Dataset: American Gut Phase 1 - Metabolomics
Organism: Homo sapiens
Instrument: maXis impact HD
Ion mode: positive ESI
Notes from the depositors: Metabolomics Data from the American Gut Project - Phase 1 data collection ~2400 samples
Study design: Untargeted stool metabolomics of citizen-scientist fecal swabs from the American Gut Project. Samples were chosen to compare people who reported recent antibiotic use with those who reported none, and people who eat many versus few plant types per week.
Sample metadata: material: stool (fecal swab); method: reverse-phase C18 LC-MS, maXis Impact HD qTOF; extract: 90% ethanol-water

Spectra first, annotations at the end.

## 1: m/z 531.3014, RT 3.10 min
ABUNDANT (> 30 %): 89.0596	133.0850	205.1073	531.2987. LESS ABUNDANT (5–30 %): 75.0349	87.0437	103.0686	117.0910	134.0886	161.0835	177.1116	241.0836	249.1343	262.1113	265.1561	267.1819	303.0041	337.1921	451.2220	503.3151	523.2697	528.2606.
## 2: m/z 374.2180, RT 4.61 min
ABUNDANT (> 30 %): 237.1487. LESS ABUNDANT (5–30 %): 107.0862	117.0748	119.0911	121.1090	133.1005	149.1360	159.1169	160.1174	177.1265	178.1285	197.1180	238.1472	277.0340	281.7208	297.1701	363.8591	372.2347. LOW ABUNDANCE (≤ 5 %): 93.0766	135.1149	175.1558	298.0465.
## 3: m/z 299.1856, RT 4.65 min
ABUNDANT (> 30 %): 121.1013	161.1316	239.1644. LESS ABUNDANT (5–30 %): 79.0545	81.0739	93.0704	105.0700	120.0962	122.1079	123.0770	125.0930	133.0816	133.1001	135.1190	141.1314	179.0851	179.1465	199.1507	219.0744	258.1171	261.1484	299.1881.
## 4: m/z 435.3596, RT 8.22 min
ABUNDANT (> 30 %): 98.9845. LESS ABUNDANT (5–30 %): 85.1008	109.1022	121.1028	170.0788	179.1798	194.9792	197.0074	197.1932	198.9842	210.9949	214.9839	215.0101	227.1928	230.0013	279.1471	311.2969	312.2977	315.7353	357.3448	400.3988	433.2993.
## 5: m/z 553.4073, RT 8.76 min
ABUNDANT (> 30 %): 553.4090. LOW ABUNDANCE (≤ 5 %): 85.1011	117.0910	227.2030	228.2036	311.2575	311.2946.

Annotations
1 (531.3014): The ion is C23H47O13+.
Possible structures for C23H46O13 [M+H]+ (probability): O=C(O)CCOCCOCCOCCOCCOCCOCCOCCOCCOCCOCCO: 0.29 | COC(=O)COCCOCCOCCOCCOCCOCCOCCOCCOCCOCCO: 0.08 | CC(OCCOCCOCCOCCOCCOCCOCCOCCOCCOCCO)C(=O)O: 0.07 | none of these: 0.56
Assigned peaks: m/z 87.0437 C4H7O2+ | m/z 89.0596 C4H9O2+ | m/z 117.0910 C6H13O2+ | m/z 205.1073 C9H17O5+ | m/z 249.1343 C11H21O6+ | m/z 531.2987 C23H47O13+ (precursor)
2 (374.2180): The ion is C18H32NO7+.
Assigned peaks: m/z 107.0862 C8H11+ | m/z 159.1169 C12H15+ | m/z 177.1265 C12H17O+ | m/z 197.1180 C11H17O3+ | m/z 237.1487 C14H21O3+ | m/z 297.1701 C16H25O5+ (loss of C2H7NO2)
3 (299.1856): The ion is C16H27O5+.
Possible structures for C16H26O5 [M+H]+ (probability): CC(=O)OCCCC(=O)C1(C)CC(OC(C)=O)CC1(C)C: 0.20 | COC1OC(OC(C)=O)C23OCCC2C(C)CCC3C1C: 0.19 | CC(=O)OCCCC12OC1(C)CC(OC(C)=O)CC2(C)C: 0.03 | none of these: 0.58
Assigned peaks: m/z 79.0545 C6H7+ | m/z 93.0704 C7H9+ | m/z 105.0700 C8H9+ | m/z 121.1013 C9H13+ | m/z 161.1316 C12H17+ | m/z 239.1644 C14H23O3+ (loss of C2H4O2) | m/z 299.1881 C16H27O5+ (precursor)
4 (435.3596): The ion is C24H52O4P+. Likely class: Organic phosphoric acids and derivatives.
Possible structures for C24H51O4P [M+H]+ (probability): Tris(2-ethylhexyl)phosphate, CCCCC(CC)COP(=O)(OCC(CC)CCCC)OCC(CC)CCCC: 0.24 | didodecyl hydrogen phosphate, CCCCCCCCCCCCOP(=O)(O)OCCCCCCCCCCCC: 0.09 | tetracosyl dihydrogen phosphate, CCCCCCCCCCCCCCCCCCCCCCCCOP(=O)(O)O: 0.04 | trioctyl phosphate, CCCCCCCCOP(=O)(OCCCCCCCC)OCCCCCCCC: 0.03 | none of these: 0.60
Assigned peaks: m/z 85.1008 C6H13+ | m/z 98.9845 H4O4P+ | m/z 179.1798 C13H23+
5 (553.4073): The ion is C30H58NaO7+. This ion alone may not settle the call.
Assigned peaks: m/z 85.1011 C6H13+ | m/z 117.0910 C6H13O2+ | m/z 311.2575 C19H35O3+ | m/z 311.2946 C20H39O2+ | m/z 553.4090 C30H58NaO7+ (precursor)
